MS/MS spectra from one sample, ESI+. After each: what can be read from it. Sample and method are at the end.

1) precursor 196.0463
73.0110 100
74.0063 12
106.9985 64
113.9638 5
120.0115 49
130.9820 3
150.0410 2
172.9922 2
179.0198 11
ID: Likely formula C6H13NO2S2 ([M+H]+, ion C6H14NO2S2+). Likely class: Carboxylic acids and derivatives. Retention time: 2.9 min.
Structure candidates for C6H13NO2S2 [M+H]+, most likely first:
  CCCSSCC(N)C(=O)O, p=0.46
  2-amino-3-(propan-2-yldisulfanyl)propanoic acid, CC(C)SSCC(N)C(=O)O, p=0.06
  none of these, p=0.48
Fragment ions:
  73.0110 = C3H5S+ (C3H9NO2S lost)
  74.0063 = C2H4NS+ (C4H10O2S lost)
  106.9985 = C3H7S2+ (C3H7NO2 lost)
  120.0115 = C3H6NO2S+ (C3H8S lost)
  179.0198 = C6H11O2S2+ (NH3 lost)

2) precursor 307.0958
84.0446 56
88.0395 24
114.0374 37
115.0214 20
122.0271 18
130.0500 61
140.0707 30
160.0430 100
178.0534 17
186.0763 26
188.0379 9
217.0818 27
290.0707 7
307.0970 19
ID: Formula C11H18N2O6S ([M+H]+), rings plus double bonds: 4. No structure assigned. Retention time: 3.0 min.
Fragment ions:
  84.0446 = C4H6NO+
  88.0395 = C3H6NO2+
  114.0374 = C5H8NS+ (C6H11NO6 lost)
  115.0214 = C5H7OS+ (C6H12N2O5 lost)
  122.0271 = C3H8NO2S+ (C8H11NO4 lost)
  130.0500 = C5H8NO3+ (C6H11NO3S lost)
  140.0707 = C7H10NO2+ (C4H9NO4S lost)
  160.0430 = C6H10NO2S+ (C5H9NO4 lost)
  178.0534 = C6H12NO3S+ (C5H7NO3 lost)
  186.0763 = C8H12NO4+ (C3H7NO2S lost)
  188.0379 = C7H10NO3S+ (C4H9NO3 lost)
  217.0818 = C8H13N2O5+ (C3H6OS lost)
  307.0970 = precursor

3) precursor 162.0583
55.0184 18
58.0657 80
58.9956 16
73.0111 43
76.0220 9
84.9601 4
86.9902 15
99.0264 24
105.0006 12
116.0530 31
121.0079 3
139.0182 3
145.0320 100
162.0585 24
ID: Ion formula C6H12NO2S+; adduct and structure open. Retention time: 3.0 min.
Fragment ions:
  55.0184 = C3H3O+ (C3H9NOS lost)
  58.0657 = C3H8N+ (C3H4O2S lost)
  58.9956 = C2H3S+ (C4H9NO2 lost)
  73.0111 = C3H5S+ (C3H7NO2 lost)
  76.0220 = C2H6NS+ (C4H6O2 lost)
  86.9902 = C3H3OS+ (C3H9NO lost)
  99.0264 = C5H7S+ (CH5NO2 lost)
  105.0006 = C3H5O2S+ (C3H7N lost)
  116.0530 = C5H10NS+ (CH2O2 lost)
  145.0320 = C6H9O2S+ (NH3 lost)
  162.0585 = precursor

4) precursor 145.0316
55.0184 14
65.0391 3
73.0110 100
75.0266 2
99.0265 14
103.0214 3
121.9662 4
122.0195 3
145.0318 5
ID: Ion formula C6H9O2S+; adduct and structure open. Retention time: 3.0 min.
Structure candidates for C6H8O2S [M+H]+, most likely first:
  O=C1CCSCCC1=O (in silico), p=0.06
  prop-2-enylsulfanyl prop-2-enoate, C=CCSOC(=O)C=C, p=0.05
  none of these, p=0.89
Fragment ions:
  55.0184 = C3H3O+ (C3H6OS lost)
  73.0110 = C3H5S+ (C3H4O2 lost)
  99.0265 = C5H7S+ (CH2O2 lost)
  145.0318 = precursor

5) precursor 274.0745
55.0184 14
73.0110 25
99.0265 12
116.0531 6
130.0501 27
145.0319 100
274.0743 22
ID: Ion formula C11H16NO5S+; adduct and structure open. Likely class: Carboxylic acids and derivatives. Retention time: 2.9 min.
Fragment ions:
  55.0184 = C3H3O+
  73.0110 = C3H5S+
  99.0265 = C5H7S+ (C6H9NO5 lost)
  116.0531 = C5H10NS+ (C6H6O5 lost)
  130.0501 = C5H8NO3+ (C6H8O2S lost)
  145.0319 = C6H9O2S+ (C5H7NO3 lost)
  274.0743 = precursor

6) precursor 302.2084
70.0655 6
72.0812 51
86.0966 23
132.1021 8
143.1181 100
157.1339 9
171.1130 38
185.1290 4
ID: Likely formula C14H27N3O4 ([M+H]+, ion C14H28N3O4+). Retention time: 3.0 min.
Structure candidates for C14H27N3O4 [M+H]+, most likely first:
  Ala-Val-Ile, CCC(C)C(NC(=O)C(NC(=O)C(C)N)C(C)C)C(=O)O, p=0.18
  Ala-Val-Leu, CC(C)CC(NC(=O)C(NC(=O)C(C)N)C(C)C)C(=O)O, p=0.12
  none of these, p=0.70
Fragment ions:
  70.0655 = C4H8N+
  72.0812 = C4H10N+
  86.0966 = C5H12N+
  132.1021 = C6H14NO2+ (C8H14N2O2 lost)
  143.1181 = C7H15N2O+ (C7H13NO3 lost)
  157.1339 = C8H17N2O+ (C6H11NO3 lost)
  171.1130 = C8H15N2O2+ (C6H13NO2 lost)
  185.1290 = C9H17N2O2+ (C5H11NO2 lost)

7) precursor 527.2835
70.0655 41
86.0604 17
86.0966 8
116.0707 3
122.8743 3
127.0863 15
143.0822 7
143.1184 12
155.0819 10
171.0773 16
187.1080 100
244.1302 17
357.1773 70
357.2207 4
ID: Likely formula C23H38N6O8 ([M+H]+, ion C23H39N6O8+). Retention time: 3.0 min.
Structure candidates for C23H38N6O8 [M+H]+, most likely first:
  CC(C)CC(NC(=O)CN)C(=O)N1CC(O)CC1C(=O)NCC(=O)N1CCCC1C(=O)NC(C)C(=O)O (in silico), p=0.08
  CCC(C)C(NC(=O)CN)C(=O)N1CC(O)CC1C(=O)NCC(=O)N1CCCC1C(=O)NC(C)C(=O)O (in silico), p=0.04
  none of these, p=0.88
Fragment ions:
  70.0655 = C4H8N+
  86.0604 = C4H8NO+
  86.0966 = C5H12N+
  127.0863 = C6H11N2O+
  143.0822 = C6H11N2O2+
  143.1184 = C7H15N2O+
  155.0819 = C7H11N2O2+
  171.0773 = C7H11N2O3+
  187.1080 = C8H15N2O3+
  244.1302 = C10H18N3O4+
  357.1773 = C15H25N4O6+ (C8H14N2O2 lost)

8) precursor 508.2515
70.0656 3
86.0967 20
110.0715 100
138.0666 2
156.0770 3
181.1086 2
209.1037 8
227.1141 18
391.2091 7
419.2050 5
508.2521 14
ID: Likely formula C22H33N7O7 ([M+H]+, ion C22H34N7O7+). Retention time: 3.0 min.
Structure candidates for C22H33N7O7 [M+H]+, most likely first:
  CCC(C)C(NC(=O)CNC(=O)C1CCC(=O)N1)C(=O)NC(Cc1cnc[nH]1)C(=O)NC(C)C(=O)O (in silico), p=0.21
  none of these, p=0.79
Fragment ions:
  86.0967 = C5H12N+
  110.0715 = C5H8N3+
  209.1037 = C9H13N4O2+
  227.1141 = C9H15N4O3+
  391.2091 = C18H27N6O4+ (C4H7NO3 lost)
  419.2050 = C19H27N6O5+ (C3H7NO2 lost)
  508.2521 = precursor

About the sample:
Organism or sample type: Bacteroides thetaiotaomicron
Instrument: Q Exactive
Study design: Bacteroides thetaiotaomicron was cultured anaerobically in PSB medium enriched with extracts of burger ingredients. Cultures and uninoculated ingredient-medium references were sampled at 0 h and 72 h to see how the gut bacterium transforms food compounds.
Treatment: Onions extract
Method: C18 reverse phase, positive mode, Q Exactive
Time: 0 h
Strain: VPI-5482
Medium: PSB
Extract: C18 SPE, methanol-water (1:1)
Data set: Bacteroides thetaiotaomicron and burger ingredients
